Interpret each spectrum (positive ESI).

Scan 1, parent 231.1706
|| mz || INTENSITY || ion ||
|| 55.0551 || 39 || C4H7+ (C7H16N2O3 lost) ||
|| 61.9296 || 30 ||  ||
|| 66.0561 || 26 ||  ||
|| 70.0658 || 126 || C4H8N+ (C7H15NO3 lost) ||
|| 72.0815 || 999 || C4H10N+ (C7H13NO3 lost) ||
|| 84.0814 || 101 || C5H10N+ (C6H13NO3 lost) ||
|| 84.9601 || 44 ||  ||
|| 86.0970 || 791 || C5H12N+ (C6H11NO3 lost) ||
|| 112.0761 || 104 ||  ||
|| 116.9325 || 28 ||  ||
|| 117.0744 || 33 ||  ||
|| 118.0872 || 42 ||  ||
|| 130.0865 || 40 ||  ||
|| 132.1019 || 86 || C6H14NO2+ (C5H9NO lost) ||
|| 153.0773 || 29 ||  ||
|| 168.1388 || 60 ||  ||
|| 181.0119 || 28 ||  ||
|| 185.1646 || 63 || C10H21N2O+ (CH2O2 lost) ||
|| 231.1696 || 160 || C11H23N2O3+ (precursor) ||
Which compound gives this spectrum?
Tentative: ValylIsoleucine (C11H22N2O3, [M+H]+), CCC(C)C(NC(=O)C(N)C(C)C)C(=O)O, or a close isomer. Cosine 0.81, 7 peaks. RT = 0.7 min

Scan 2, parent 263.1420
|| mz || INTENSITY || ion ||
|| 70.0658 || 238 || C4H8N+ (C7H15NO3S lost) ||
|| 86.0970 || 999 || C5H12N+ (C6H11NO3S lost) ||
|| 111.9829 || 56 ||  ||
|| 150.0585 || 242 || C5H12NO2S+ (C6H11NO lost) ||
|| 246.0739 || 62 ||  ||
|| 263.1415 || 106 || C11H23N2O3S+ (precursor) ||
Annotation?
C11H23N2O3S+; most likely C11H22N2O3S as [M+H]+. No structure assigned. Estimated probability 0.99. RT = 1.1 min

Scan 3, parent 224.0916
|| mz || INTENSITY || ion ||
|| 74.9268 || 51 ||  ||
|| 109.0766 || 151 ||  ||
|| 126.0454 || 58 ||  ||
|| 126.1026 || 75 ||  ||
|| 136.0731 || 56 ||  ||
|| 139.0056 || 61 ||  ||
|| 148.0755 || 354 || C9H10NO+ (C2H4O3 lost) ||
|| 180.1019 || 999 || C10H14NO2+ (CO2 lost) ||
|| 206.0813 || 221 || C11H12NO3+ (H2O lost) ||
|| 224.0919 || 241 || C11H14NO4+ (precursor) ||
What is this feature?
Composition C11H14NO4+; not identified further. Estimated probability 1.00. RT = 2.1 min

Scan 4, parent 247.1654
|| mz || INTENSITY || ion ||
|| 58.0660 || 67 || C3H8N+ (C8H15NO4 lost) ||
|| 70.0659 || 143 || C4H8N+ (C7H15NO4 lost) ||
|| 72.0631 || 60 ||  ||
|| 74.0607 || 567 || C3H8NO+ (C8H15NO3 lost) ||
|| 84.0447 || 157 || C4H6NO+ (C7H17NO3 lost) ||
|| 86.0969 || 644 || C5H12N+ (C6H11NO4 lost) ||
|| 146.1175 || 999 || C7H16NO2+ (C4H7NO2 lost) ||
|| 187.1444 || 201 || C9H19N2O2+ (C2H4O2 lost) ||
|| 247.1659 || 155 || C11H23N2O4+ (precursor) ||
Best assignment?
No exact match. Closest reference: Thr-Ile, CCC(C)C(NC(=O)C(N)C(C)O)C(=O)O ([M+H]+ 233.1496), shifted by +14.0157 (+CH2). Likely C11H22N2O4, observed as [M+H]+. Treat the relationship as a lead only. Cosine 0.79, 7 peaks. RT = 2.2 min

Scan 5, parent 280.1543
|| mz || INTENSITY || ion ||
|| 55.0549 || 120 || C4H7+ ||
|| 63.8940 || 28 ||  ||
|| 70.0657 || 68 || C4H8N+ ||
|| 72.0813 || 32 || C4H10N+ ||
|| 83.0497 || 60 || C5H7O+ (C10H15NO3 lost) ||
|| 86.0969 || 36 || C5H12N+ (C10H10O4 lost) ||
|| 101.0601 || 144 || C5H9O2+ (C10H13NO2 lost) ||
|| 116.0710 || 47 || C5H10NO2+ (C10H12O2 lost) ||
|| 148.0753 || 40 || C9H10NO+ (C6H12O3 lost) ||
|| 180.1019 || 524 || C10H14NO2+ (C5H8O2 lost) ||
|| 214.0594 || 34 ||  ||
|| 280.1540 || 999 || C15H22NO4+ (precursor) ||
Best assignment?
Composition C15H22NO4+; not identified further. Estimated probability 0.99. RT = 2.2 min

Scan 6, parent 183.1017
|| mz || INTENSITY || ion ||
|| 67.0551 || 76 || C5H7+ (C5H8O3 lost) ||
|| 83.0494 || 66 || C5H7O+ (C5H8O2 lost) ||
|| 93.0700 || 85 || C7H9+ (C3H6O3 lost) ||
|| 95.0859 || 169 || C7H11+ (C3H4O3 lost) ||
|| 105.0704 || 68 || C8H9+ (C2H6O3 lost) ||
|| 109.0652 || 262 || C7H9O+ (C3H6O2 lost) ||
|| 109.1015 || 583 || C8H13+ (C2H2O3 lost) ||
|| 113.9642 || 157 ||  ||
|| 119.0498 || 83 || C8H7O+ (C2H8O2 lost) ||
|| 119.0857 || 286 || C9H11+ (CH2O2 + H2O lost) ||
|| 122.0605 || 70 ||  ||
|| 123.0436 || 105 || C7H7O2+ (C3H8O lost) ||
|| 123.0806 || 824 || C8H11O+ (C2H4O2 lost) ||
|| 129.0515 || 80 ||  ||
|| 136.0759 || 230 ||  ||
|| 137.0961 || 999 || C9H13O+ (CH2O2 lost) ||
|| 155.0857 || 77 ||  ||
|| 155.9743 || 89 ||  ||
|| 164.0704 || 183 ||  ||
|| 165.0913 || 458 || C10H13O2+ (H2O lost) ||
|| 183.1017 || 661 || C10H15O3+ (precursor) ||
What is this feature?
C10H15O3+; most likely C10H14O3 as [M+H]+. No structure assigned. Estimated probability 0.86. RT = 2.2 min

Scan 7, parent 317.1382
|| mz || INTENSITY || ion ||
|| 66.0809 || 51 ||  ||
|| 86.0972 || 56 ||  ||
|| 105.0701 || 40 ||  ||
|| 121.0647 || 51 || C8H9O+ (C10H12O4 lost) ||
|| 123.0440 || 999 || C7H7O2+ (C11H14O3 lost) ||
|| 133.0647 || 43 || C9H9O+ (C9H12O4 lost) ||
|| 137.0598 || 168 || C8H9O2+ (C10H12O3 lost) ||
|| 138.9985 || 43 ||  ||
|| 149.0597 || 294 || C9H9O2+ (C9H12O3 lost) ||
|| 151.0745 || 45 ||  ||
|| 163.0753 || 172 || C10H11O2+ (C8H10O3 lost) ||
|| 169.0215 || 54 ||  ||
|| 172.2110 || 43 ||  ||
|| 175.0753 || 769 || C11H11O2+ (C7H10O3 lost) ||
|| 176.0791 || 74 ||  ||
|| 189.0907 || 113 || C12H13O2+ (C6H8O3 lost) ||
|| 299.1266 || 376 ||  ||
|| 300.1307 || 59 ||  ||
Identity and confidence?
Composition C18H21O5+; not identified further. Estimated probability 1.00. RT = 2.5 min

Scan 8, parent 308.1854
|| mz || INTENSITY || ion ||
|| 55.0550 || 28 ||  ||
|| 57.0126 || 28 ||  ||
|| 84.0812 || 67 || C5H10N+ ||
|| 86.0970 || 39 || C5H12N+ ||
|| 87.0445 || 137 || C4H7O2+ ||
|| 93.0700 || 65 || C7H9+ ||
|| 101.0600 || 37 || C5H9O2+ ||
|| 111.8880 || 30 ||  ||
|| 121.0649 || 761 || C8H9O+ (C9H17NO3 lost) ||
|| 126.0915 || 85 || C7H12NO+ (C10H14O3 lost) ||
|| 170.1175 || 78 || C9H16NO2+ (C8H10O2 lost) ||
|| 178.0863 || 106 || C10H12NO2+ (C7H14O2 lost) ||
|| 182.1177 || 49 || C10H16NO2+ (C7H10O2 lost) ||
|| 188.1281 || 434 || C9H18NO3+ (C8H8O lost) ||
|| 190.1225 || 71 || C12H16NO+ (C5H10O3 lost) ||
|| 208.1331 || 75 || C12H18NO2+ (C5H8O2 lost) ||
|| 222.0761 || 39 || C11H12NO4+ (C6H14 lost) ||
|| 299.7825 || 31 ||  ||
|| 308.1855 || 999 || C17H26NO4+ (precursor) ||
What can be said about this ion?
Composition C17H26NO4+; not identified further. Estimated probability 0.98. RT = 2.6 min

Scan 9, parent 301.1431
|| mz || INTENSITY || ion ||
|| 55.0550 || 23 ||  ||
|| 70.0658 || 25 ||  ||
|| 83.0495 || 27 ||  ||
|| 84.0813 || 35 ||  ||
|| 86.0969 || 53 ||  ||
|| 91.0549 || 16 ||  ||
|| 100.0760 || 31 ||  ||
|| 101.0600 || 38 ||  ||
|| 112.0760 || 151 ||  ||
|| 121.0648 || 37 ||  ||
|| 123.0441 || 71 || C7H7O2+ (C11H14O2 lost) ||
|| 137.0596 || 37 ||  ||
|| 140.0707 || 99 ||  ||
|| 145.0647 || 62 || C10H9O+ (C8H12O3 lost) ||
|| 145.1017 || 25 ||  ||
|| 147.0801 || 170 || C10H11O+ (C8H10O3 lost) ||
|| 149.0597 || 999 || C9H9O2+ (C9H12O2 lost) ||
|| 150.0632 || 40 ||  ||
|| 151.0755 || 18 ||  ||
|| 166.1222 || 21 ||  ||
|| 173.0961 || 270 || C12H13O+ (C6H8O3 lost) ||
|| 174.0996 || 30 ||  ||
|| 184.1330 || 36 ||  ||
|| 187.8357 || 14 ||  ||
|| 191.1067 || 219 || C12H15O2+ (C6H6O2 lost) ||
|| 255.1010 || 86 ||  ||
|| 266.1736 || 79 ||  ||
|| 283.1331 || 53 || C18H19O3+ (H2O lost) ||
Which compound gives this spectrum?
Composition C18H21O4+; not identified further. Estimated probability 0.99. RT = 2.6 min

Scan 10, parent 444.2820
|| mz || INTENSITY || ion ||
|| 69.0155 || 26 ||  ||
|| 70.0659 || 43 || C4H8N+ ||
|| 72.0814 || 49 || C4H10N+ ||
|| 84.0817 || 44 || C5H10N+ ||
|| 86.0969 || 469 || C5H12N+ ||
|| 89.0715 || 429 || C3H9N2O+ ||
|| 104.8854 || 30 ||  ||
|| 132.1026 || 58 || C6H14NO2+ ||
|| 166.0499 || 106 || C8H8NO3+ ||
|| 183.0766 || 414 || C8H11N2O3+ ||
|| 197.1288 || 46 || C10H17N2O2+ ||
|| 200.1030 || 999 || C8H14N3O3+ ||
|| 241.9200 || 31 ||  ||
|| 245.1859 || 187 || C12H25N2O3+ (C8H13N3O3 lost) ||
|| 313.1848 || 90 ||  ||
|| 414.4879 || 33 ||  ||
|| 435.3327 || 34 ||  ||
Best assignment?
C20H38N5O6+; most likely C20H37N5O6 as [M+H]+. No structure assigned. Estimated probability 0.99. RT = 2.6 min.
Candidates for C20H37N5O6 [M+H]+, with the chance of each: CC(C)CC(NC(=O)C(CC(C)C)NC(=O)C(CCC(N)=O)NC(=O)C(C)N)C(=O)O (in silico) (0.07); CCC(C)C(NC(=O)C(CC(C)C)NC(=O)C(CCC(N)=O)NC(=O)C(C)N)C(=O)O (in silico) (0.03); not listed (0.90)

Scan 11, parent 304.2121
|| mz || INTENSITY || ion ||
|| 55.0550 || 43 || C4H7+ ||
|| 67.0548 || 35 || C5H7+ ||
|| 83.0497 || 34 || C5H7O+ ||
|| 84.0812 || 123 || C5H10N+ ||
|| 86.0969 || 103 || C5H12N+ ||
|| 87.1004 || 65 ||  ||
|| 100.0761 || 136 || C5H10NO+ ||
|| 101.0598 || 83 || C5H9O2+ ||
|| 112.0757 || 195 || C6H10NO+ (C9H20O4 lost) ||
|| 118.9840 || 31 ||  ||
|| 120.0809 || 42 || C8H10N+ (C7H20O5 lost) ||
|| 122.0289 || 40 ||  ||
|| 130.0864 || 87 || C6H12NO2+ (C9H18O3 lost) ||
|| 151.1118 || 88 || C10H15O+ (C5H15NO4 lost) ||
|| 168.1385 || 87 || C10H18NO+ (C5H12O4 lost) ||
|| 186.1483 || 39 || C10H20NO2+ (C5H10O3 lost) ||
|| 189.9242 || 34 ||  ||
|| 215.1276 || 60 || C11H19O4+ (C4H11NO lost) ||
|| 250.1802 || 148 || C15H24NO2+ (3 H2O lost) ||
|| 286.2013 || 290 || C15H28NO4+ (H2O lost) ||
|| 304.2117 || 999 || C15H30NO5+ (precursor) ||
What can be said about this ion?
C15H30NO5+; most likely C15H29NO5 as [M+H]+. No structure assigned. Estimated probability 0.96. RT = 2.7 min

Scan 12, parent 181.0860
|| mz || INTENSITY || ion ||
|| 56.9656 || 39 ||  ||
|| 79.0548 || 104 || C6H7+ (C4H6O3 lost) ||
|| 91.0546 || 97 || C7H7+ (C3H6O3 lost) ||
|| 93.0703 || 216 || C7H9+ (C3H4O3 lost) ||
|| 107.0494 || 48 || C7H7O+ (C3H6O2 lost) ||
|| 107.0858 || 449 || C8H11+ (C2H2O3 lost) ||
|| 111.0808 || 64 || C7H11O+ (C3H2O2 lost) ||
|| 116.9658 || 32 ||  ||
|| 117.0700 || 97 || C9H9+ (CH2O2 + H2O lost) ||
|| 119.0495 || 41 || C8H7O+ (C2H6O2 lost) ||
|| 121.0647 || 166 || C8H9O+ (C2H4O2 lost) ||
|| 121.1018 || 75 ||  ||
|| 123.0437 || 53 || C7H7O2+ (C3H6O lost) ||
|| 125.0598 || 77 || C7H9O2+ (C3H4O lost) ||
|| 135.0804 || 999 || C9H11O+ (CH2O2 lost) ||
|| 136.0753 || 89 ||  ||
|| 136.0844 || 74 ||  ||
|| 138.0921 || 33 ||  ||
|| 139.0753 || 68 || C8H11O2+ (C2H2O lost) ||
|| 140.0680 || 165 ||  ||
|| 149.0605 || 36 ||  ||
|| 153.0910 || 103 || C9H13O2+ (CO lost) ||
|| 163.0756 || 73 || C10H11O2+ (H2O lost) ||
|| 175.1402 || 35 ||  ||
|| 176.9804 || 70 ||  ||
|| 181.0856 || 444 || C10H13O3+ (precursor) ||
Best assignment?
Composition C10H13O3+; not identified further. Estimated probability 1.00. RT = 2.7 min

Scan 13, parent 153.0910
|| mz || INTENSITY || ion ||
|| 56.9656 || 42 ||  ||
|| 58.9595 || 34 ||  ||
|| 66.0268 || 28 ||  ||
|| 67.0550 || 29 ||  ||
|| 70.9425 || 51 ||  ||
|| 79.0549 || 78 || C6H7+ (C3H6O2 lost) ||
|| 91.0545 || 42 || C7H7+ (C2H6O2 lost) ||
|| 93.0702 || 237 || C7H9+ (C2H4O2 lost) ||
|| 94.0734 || 32 ||  ||
|| 95.0496 || 41 || C6H7O+ (C3H6O lost) ||
|| 105.0704 || 38 ||  ||
|| 107.0496 || 84 || C7H7O+ (C2H6O lost) ||
|| 107.0858 || 999 || C8H11+ (CH2O2 lost) ||
|| 111.0805 || 158 || C7H11O+ (C2H2O lost) ||
|| 111.9685 || 117 ||  ||
|| 129.9788 || 115 ||  ||
|| 135.0803 || 113 || C9H11O+ (H2O lost) ||
|| 153.0914 || 223 || C9H13O2+ (precursor) ||
Annotation?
Composition C9H13O2+; not identified further. Estimated probability 1.00. RT = 2.7 min

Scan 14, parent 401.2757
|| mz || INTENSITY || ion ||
|| 72.0814 || 999 || C4H10N+ ||
|| 77.0822 || 46 ||  ||
|| 86.0969 || 171 || C5H12N+ ||
|| 110.1039 || 50 ||  ||
|| 133.1016 || 50 || C10H13+ ||
|| 135.8224 || 46 ||  ||
|| 143.1178 || 374 || C7H15N2O+ ||
|| 171.1127 || 451 || C8H15N2O2+ ||
|| 225.1588 || 75 ||  ||
|| 231.1705 || 268 || C11H23N2O3+ (C8H14N2O2 lost) ||
|| 270.1809 || 60 || C13H24N3O3+ (C6H13NO2 lost) ||
|| 337.0795 || 62 ||  ||
Annotation?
C19H37N4O5+; most likely C19H36N4O5 as [M+H]+. No structure assigned. Estimated probability 0.98. RT = 2.7 min.
Candidates for C19H36N4O5 [M+H]+, with the chance of each: CC(C)CC(NC(=O)C(NC(=O)C(C)NC(=O)C(N)C(C)C)C(C)C)C(=O)O (in silico) (0.14); CCC(C)C(NC(=O)C(NC(=O)C(C)NC(=O)C(N)C(C)C)C(C)C)C(=O)O (0.11); not listed (0.75)

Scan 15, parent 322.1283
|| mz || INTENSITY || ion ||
|| 55.0550 || 223 || C4H7+ ||
|| 72.0814 || 74 || C4H10N+ ||
|| 83.0499 || 99 || C5H7O+ ||
|| 86.0971 || 135 || C5H12N+ ||
|| 100.8940 || 57 ||  ||
|| 101.0599 || 408 || C5H9O2+ ||
|| 120.0802 || 84 || C8H10N+ ||
|| 129.1021 || 65 ||  ||
|| 164.0709 || 111 || C9H10NO2+ (C7H10O4 lost) ||
|| 178.0857 || 368 || C10H12NO2+ (C6H8O4 lost) ||
|| 196.0968 || 168 || C10H14NO3+ (C6H6O3 lost) ||
|| 204.1385 || 153 || C13H18NO+ (C3H2O5 lost) ||
|| 222.0759 || 201 || C11H12NO4+ (C5H8O2 lost) ||
|| 222.1481 || 185 ||  ||
|| 274.9703 || 65 ||  ||
|| 278.1382 || 197 ||  ||
|| 322.1294 || 999 || C16H20NO6+ (precursor) ||
Identity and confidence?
Composition C16H20NO6+; not identified further. Estimated probability 0.98. RT = 2.8 min

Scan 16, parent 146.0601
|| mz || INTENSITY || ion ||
|| 84.0812 || 19 ||  ||
|| 86.0970 || 20 ||  ||
|| 91.0547 || 52 || C7H7+ (C2HNO lost) ||
|| 97.0078 || 32 ||  ||
|| 105.0701 || 15 ||  ||
|| 117.0574 || 17 ||  ||
|| 117.0700 || 16 ||  ||
|| 118.0653 || 999 || C8H8N+ (CO lost) ||
|| 119.0685 || 43 ||  ||
|| 119.0856 || 14 ||  ||
|| 121.9658 || 12 ||  ||
|| 122.0194 || 280 ||  ||
|| 123.0227 || 10 ||  ||
|| 123.9643 || 17 ||  ||
|| 124.0149 || 65 ||  ||
|| 142.0255 || 14 ||  ||
|| 146.0599 || 377 || C9H8NO+ (precursor) ||
Annotation?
Composition C9H8NO+; not identified further. Estimated probability 1.00. RT = 2.9 min

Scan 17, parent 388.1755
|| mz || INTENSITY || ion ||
|| 70.0659 || 25 || C4H8N+ ||
|| 80.1091 || 22 ||  ||
|| 86.0968 || 46 || C5H12N+ ||
|| 93.0703 || 33 || C7H9+ ||
|| 104.0270 || 25 ||  ||
|| 116.8489 || 35 ||  ||
|| 119.1389 || 29 ||  ||
|| 120.0810 || 46 || C8H10N+ ||
|| 121.0649 || 425 || C8H9O+ ||
|| 133.0649 || 52 || C9H9O+ ||
|| 148.0759 || 30 || C9H10NO+ ||
|| 180.1018 || 50 || C10H14NO2+ ||
|| 224.1276 || 307 || C12H18NO3+ (C9H8O3 lost) ||
|| 236.0918 || 154 || C12H14NO4+ (C9H12O2 lost) ||
|| 250.1073 || 589 || C13H16NO4+ (C8H10O2 lost) ||
|| 268.1176 || 134 || C13H18NO5+ (C8H8O lost) ||
|| 322.3593 || 29 ||  ||
|| 388.1755 || 999 || C21H26NO6+ (precursor) ||
What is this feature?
Composition C21H26NO6+; not identified further. Estimated probability 0.90. RT = 3.0 min

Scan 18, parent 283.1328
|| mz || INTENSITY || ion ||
|| 81.0705 || 46 || C6H9+ ||
|| 107.0494 || 546 || C7H7O+ (C11H12O2 lost) ||
|| 107.0866 || 28 ||  ||
|| 109.0657 || 27 ||  ||
|| 117.0707 || 26 ||  ||
|| 119.0861 || 27 ||  ||
|| 121.0652 || 106 || C8H9O+ (C10H10O2 lost) ||
|| 123.0442 || 872 || C7H7O2+ (C11H12O lost) ||
|| 123.0814 || 27 ||  ||
|| 124.0476 || 35 ||  ||
|| 125.0602 || 60 || C7H9O2+ (C11H10O lost) ||
|| 133.0649 || 171 || C9H9O+ (C9H10O2 lost) ||
|| 135.0807 || 50 || C9H11O+ (C9H8O2 lost) ||
|| 137.0604 || 86 || C8H9O2+ (C10H10O lost) ||
|| 147.0810 || 122 || C10H11O+ (C8H8O2 lost) ||
|| 149.0597 || 374 || C9H9O2+ (C9H10O lost) ||
|| 159.0801 || 287 || C11H11O+ (C7H8O2 lost) ||
|| 163.0755 || 192 || C10H11O2+ (C8H8O lost) ||
|| 173.0974 || 54 || C12H13O+ (C6H6O2 lost) ||
|| 175.0754 || 167 || C11H11O2+ (C7H8O lost) ||
|| 189.0911 || 36 || C12H13O2+ (C6H6O lost) ||
|| 223.1477 || 39 ||  ||
|| 261.9223 || 28 ||  ||
|| 283.1342 || 999 || C18H19O3+ (precursor) ||
What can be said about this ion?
Composition C18H19O3+; not identified further. Estimated probability 0.99. RT = 3.1 min

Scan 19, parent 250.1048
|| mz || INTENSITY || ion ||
|| 55.0551 || 63 || C4H7+ (C7H10NNaO4 lost) ||
|| 92.0704 || 45 || C3H10NO2+ (C8H7NaO2 lost) ||
|| 101.0599 || 129 || C5H9O2+ (C6H8NNaO2 lost) ||
|| 107.0854 || 52 || C8H11+ (C3H6NNaO4 lost) ||
|| 116.0429 || 46 ||  ||
|| 150.1282 || 263 ||  ||
|| 174.0886 || 390 || C9H13NNaO+ (C2H4O3 lost) ||
|| 218.0787 || 999 || C10H13NNaO3+ (CH4O lost) ||
|| 250.1050 || 410 || C11H17NNaO4+ (precursor) ||
What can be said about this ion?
C11H17NNaO4+; most likely C11H17NO4 as [M+Na]+. No structure assigned. Estimated probability 0.97. RT = 3.1 min

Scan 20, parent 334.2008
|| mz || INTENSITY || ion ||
|| 84.0167 || 23 ||  ||
|| 86.0971 || 27 ||  ||
|| 105.0703 || 24 ||  ||
|| 106.9480 || 22 ||  ||
|| 119.0859 || 30 ||  ||
|| 120.0810 || 44 || C8H10N+ ||
|| 130.0647 || 32 ||  ||
|| 209.1326 || 28 ||  ||
|| 210.1105 || 31 ||  ||
|| 227.1660 || 58 ||  ||
|| 252.1753 || 168 || C18H22N+ (CH6O4 lost) ||
|| 254.1918 || 29 ||  ||
|| 269.1890 || 30 ||  ||
|| 270.1855 || 121 || C18H24NO+ (CH2O2 + H2O lost) ||
|| 273.1733 || 33 ||  ||
|| 298.1800 || 803 || C19H24NO2+ (2 H2O lost) ||
|| 299.1840 || 86 ||  ||
|| 315.1942 || 63 ||  ||
|| 316.1904 || 319 || C19H26NO3+ (H2O lost) ||
|| 334.2011 || 999 || C19H28NO4+ (precursor) ||
Annotation?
C19H28NO4+; most likely C19H27NO4 as [M+H]+. No structure assigned. Estimated probability 0.79. RT = 3.1 min.
Candidates for C19H27NO4 [M+H]+, with the chance of each: Drotebanol, COc1ccc2c(c1OC)C13CCN(C)C(C2)C1(O)CCC(O)C3 (0.31); not listed (0.69)

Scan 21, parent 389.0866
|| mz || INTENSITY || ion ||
|| 86.0970 || 75 ||  ||
|| 90.1000 || 40 ||  ||
|| 99.0557 || 104 ||  ||
|| 118.0405 || 35 ||  ||
|| 132.0808 || 54 ||  ||
|| 146.0365 || 175 || C9H6O2+• ||
|| 147.0441 || 198 || C9H7O2+ ||
|| 151.0391 || 36 ||  ||
|| 159.0919 || 54 ||  ||
|| 163.0387 || 270 || C9H7O3+ ||
|| 164.0467 || 593 || C9H8O3+• ||
|| 165.0543 || 141 || C9H9O3+ ||
|| 175.9934 || 31 ||  ||
|| 179.0343 || 44 || C9H7O4+ ||
|| 181.0501 || 51 || C9H9O4+ ||
|| 187.0867 || 149 ||  ||
|| 207.0285 || 301 || C10H7O5+ (C9H10O4 lost) ||
|| 208.0965 || 65 ||  ||
|| 209.0444 || 999 || C10H9O5+ (C9H8O4 lost) ||
|| 210.0470 || 49 ||  ||
|| 230.1284 || 102 ||  ||
|| 258.1237 || 71 ||  ||
|| 301.8502 || 37 ||  ||
|| 353.0641 || 49 ||  ||
|| 353.2455 || 36 ||  ||
|| 389.0853 || 340 || C19H17O9+ (precursor) ||
Which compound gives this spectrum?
C19H17O9+; most likely C19H16O9 as [M+H]+. No structure assigned. Estimated probability 0.97. RT = 3.2 min.
Candidates for C19H16O9 [M+H]+, with the chance of each: COc1cc2ccc(=O)oc2c2c1OC(CO)C(c1cc(O)c(O)c(O)c1)O2 (in silico) (0.09); COc1cc2ccc(=O)oc2c2c1OC(c1cc(O)c(O)c(O)c1)C(CO)O2 (in silico) (0.06); not listed (0.85)

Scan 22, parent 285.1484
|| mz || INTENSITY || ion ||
|| 81.0704 || 47 || C6H9+ ||
|| 83.0862 || 57 || C6H11+ ||
|| 84.0812 || 180 ||  ||
|| 95.0499 || 41 || C6H7O+ (C12H14O2 lost) ||
|| 105.0706 || 56 || C8H9+ (C10H12O3 lost) ||
|| 107.0495 || 240 || C7H7O+ (C11H14O2 lost) ||
|| 119.0858 || 68 || C9H11+ (C9H10O3 lost) ||
|| 121.0650 || 249 || C8H9O+ (C10H12O2 lost) ||
|| 126.0918 || 68 ||  ||
|| 133.0648 || 945 || C9H9O+ (C9H12O2 lost) ||
|| 133.1013 || 48 || C10H13+ (C8H8O3 lost) ||
|| 135.0807 || 47 || C9H11O+ (C9H10O2 lost) ||
|| 137.0965 || 50 || C9H13O+ (C9H8O2 lost) ||
|| 145.0644 || 254 || C10H9O+ (C8H12O2 lost) ||
|| 145.1010 || 56 || C11H13+ (C7H8O3 lost) ||
|| 147.0804 || 896 || C10H11O+ (C8H10O2 lost) ||
|| 157.1015 || 43 || C12H13+ (C6H8O3 lost) ||
|| 163.0401 || 59 || C9H7O3+ (C9H14 lost) ||
|| 173.0960 || 999 || C12H13O+ (C6H8O2 lost) ||
|| 174.0995 || 47 ||  ||
|| 191.1066 || 500 || C12H15O2+ (C6H6O lost) ||
|| 224.0830 || 45 ||  ||
|| 225.0906 || 427 || C15H13O2+ (C3H8O lost) ||
|| 225.1628 || 46 ||  ||
|| 239.1066 || 694 || C16H15O2+ (C2H6O lost) ||
|| 239.1791 || 99 ||  ||
|| 267.1005 || 102 ||  ||
|| 267.1377 || 218 || C18H19O2+ (H2O lost) ||
Annotation?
Precursor ion composition C18H21O3+; no structure assigned. RT = 3.2 min

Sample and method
Organism or sample type: Rattus norvegicus
Acquired on: Q Exactive
This injection: latitude and longitude as deposited: 42.06 N, 87.67 W; method: C18 reverse phase, positive mode, Q Exactive; time: time point 2; material: feces; extract: methanol-water methanol-water (1:1); strain: Sprague Dawley; treatment: control diet
Data set: ONR Primary - Stool and Plasma
